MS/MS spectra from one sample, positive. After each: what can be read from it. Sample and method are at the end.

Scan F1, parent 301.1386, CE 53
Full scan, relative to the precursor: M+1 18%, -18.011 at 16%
[55.0183 = 148 C3H3O+; 57.0339 = 248 C3H5O+; 71.0130 = 185 C3H3O2+; 79.0547 = 476 C6H7+; 91.9490 = 531; 93.0575 = 757 C6H7N+•; 96.0449 = 224 C5H6NO+; 106.0654 = 979 C7H8N+ (loss of C6H13NO6); 108.0811 = 466 C7H10N+ (loss of C6H11NO6); 134.0605 = 999 C8H8NO+ (loss of C5H13NO5); 151.0872 = 622 C8H11N2O+ (loss of C5H10O5); 283.1294 = 547 C13H19N2O5+ (loss of H2O)]
Assignment: Ion C13H21N2O6+, likely [M+H]+ of C13H20N2O6; structure open. (p = 0.71). Retention 428 s.

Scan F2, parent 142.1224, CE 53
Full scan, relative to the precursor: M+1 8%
[51.0324 = 46; 58.0656 = 245 C3H8N+ (loss of C5H8O); 62.9026 = 58; 84.0811 = 736 C5H10N+ (loss of C3H6O); 100.0758 = 75 C5H10NO+ (loss of C3H6); 101.0795 = 135; 124.1006 = 63; 124.1128 = 131 C8H14N+ (loss of H2O); 135.9723 = 64; 142.1232 = 999 precursor]
Assignment: Ion formula C8H16NO+; adduct and structure open. (p = 1.00). Retention 431 s.

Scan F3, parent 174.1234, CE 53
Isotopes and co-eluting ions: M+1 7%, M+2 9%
[57.0453 = 588 C2H5N2+ (loss of C5H11NO2); 71.0607 = 999 C3H7N2+ (loss of C4H9NO2); 86.0601 = 95 C4H8NO+ (loss of C3H8N2O); 87.0442 = 501 C4H7O2+ (loss of C3H9N3); 91.9484 = 77; 104.0710 = 159 C4H10NO2+ (loss of C3H6N2); 130.0652 = 85; 174.1243 = 868 precursor]
Assignment: Ion C7H16N3O2+, likely [M+H]+ of C7H15N3O2; structure open. Likely class: Carboxylic acids and derivatives. (p = 0.97). Retention 431 s.
Candidates for C7H15N3O2 [M+H]+, with the chance of each: CN=C(NC)NCCCC(=O)O (in silico) (0.21); none of these (0.79)

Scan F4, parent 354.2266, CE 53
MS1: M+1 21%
[60.0811 = 209 C3H10N+; 67.0544 = 236 C5H7+; 79.0544 = 195 C6H7+; 81.0702 = 327 C6H9+; 84.0813 = 154 C5H10N+; 85.0287 = 999 C4H5O2+; 91.0547 = 237 C7H7+; 105.0707 = 309 C8H9+; 109.0653 = 156 C7H9O+; 133.1014 = 160 C10H13+; 139.8852 = 130; 164.1807 = 124; 168.8396 = 129; 354.2293 = 961 precursor]
Assignment: Fragments are those of a acylcarnitine. Mass fits CAR 12:3;O, C19H31NO5, as [M+H]+. Only the carbons, unsaturation and extra oxygens of the chain are known. Retention 434 s.

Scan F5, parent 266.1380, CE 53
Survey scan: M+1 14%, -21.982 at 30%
[53.0390 = 59 C4H5+; 57.0340 = 86 C3H5O+; 58.0655 = 17; 60.0811 = 29; 84.0811 = 31; 85.0287 = 999 C4H5O2+ (loss of C10H15NO2); 87.9965 = 13; 95.0495 = 177 C6H7O+ (loss of C8H13NO3); 103.0184 = 13; 105.0338 = 120 C7H5O+ (loss of C7H15NO3); 105.0450 = 39; 191.9575 = 15; 207.0664 = 59 C11H11O4+ (loss of C3H9N); 266.1396 = 222 precursor]
Assignment: Ion formula C14H20NO4+; adduct and structure open. (p = 1.00). Retention 437 s.

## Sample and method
Species: Rattus norvegicus
Mass spectrometer: Thermo Q Exactive Orbitrap
Preparation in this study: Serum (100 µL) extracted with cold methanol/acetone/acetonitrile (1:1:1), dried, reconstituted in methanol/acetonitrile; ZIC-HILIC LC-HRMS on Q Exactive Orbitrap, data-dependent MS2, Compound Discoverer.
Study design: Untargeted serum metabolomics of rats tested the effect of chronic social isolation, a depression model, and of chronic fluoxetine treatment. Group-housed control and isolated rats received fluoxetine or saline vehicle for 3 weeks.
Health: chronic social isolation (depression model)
Time: 3 weeks treatment
Treatment: fluoxetine
Dose: 15 mg/kg/day
Material: serum
Title: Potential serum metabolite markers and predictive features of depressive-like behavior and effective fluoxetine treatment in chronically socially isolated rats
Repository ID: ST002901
